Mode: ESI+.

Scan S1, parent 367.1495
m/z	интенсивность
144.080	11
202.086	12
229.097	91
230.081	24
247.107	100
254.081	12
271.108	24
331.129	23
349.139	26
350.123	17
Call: Assigned ions: 247.107 C13H15N2O3+, 229.097 C13H13N2O2+. Level 3: C17H22N2O7 | [M+H]+ | Tryptophan 2-C-mannoside or isomer | NC(Cc1c(C2OC(CO)C(O)C(O)C2O)[nH]c2ccccc12)C(=O)O. (Organoheterocyclic compounds > Indoles and derivatives). Eluted at 115 s.

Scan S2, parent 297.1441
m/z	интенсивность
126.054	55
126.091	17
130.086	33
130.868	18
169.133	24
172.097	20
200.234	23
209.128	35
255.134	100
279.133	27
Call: Peaks explained: 255.134 C12H19N2O4+, 209.128 C11H17N2O2+, 126.054 C6H8NO2+. Likely formula C14H20N2O5 ([M+H]+, ion C14H21N2O5+). Likely class: Carboxylic acids and derivatives. Eluted at 161 s.
Candidates for C14H20N2O5 [M+H]+, with the chance of each: CC(=O)NC(CCCCn1cc(O)c(=O)cc1C)C(=O)O (in silico) 0.16; CC(=O)NC(CCCCNCC(=O)c1ccco1)C(=O)O (in silico) 0.04; CC(=O)NC(CCCCn1ccc(=O)c(O)c1C)C(=O)O (in silico) 0.03; none of these 0.77

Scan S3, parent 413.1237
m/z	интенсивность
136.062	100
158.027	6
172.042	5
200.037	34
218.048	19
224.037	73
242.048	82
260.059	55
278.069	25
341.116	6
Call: Likely formula C15H20N6O6S ([M+H]+, ion C15H21N6O6S+). Likely class: 5'-deoxyribonucleosides. Eluted at 108 s.
Candidates for C15H20N6O6S [M+H]+, with the chance of each: CC(=O)NC(CSCC1OC(n2cnc3c(N)ncnc32)C(O)C1O)C(=O)O (in silico) 0.19; none of these 0.81

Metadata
Sample origin: Homo sapiens
Mass spectrometer: LTQ Orbitrap
Study design: Postprandial urine metabolomics in a randomized, single-blinded, two-arm trial of bilberry (Vaccinium myrtillus) and blueberry (Vaccinium corymbosum) supplements. Urine was collected at baseline and several times after intake to follow metabolite kinetics. The data were used to test feature-based molecular networking with nutrition-specific spectral libraries.
Material: urine
Treatment: bilberry (Vaccinium myrtillus) supplement
Method: positive ionization, DDA, LTQ Orbitrap
Time: 0 min
Dataset: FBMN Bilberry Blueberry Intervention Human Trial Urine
Tags: Metabolomics, Clinical trial, Human Urine, High Resolution LC-MS
Repository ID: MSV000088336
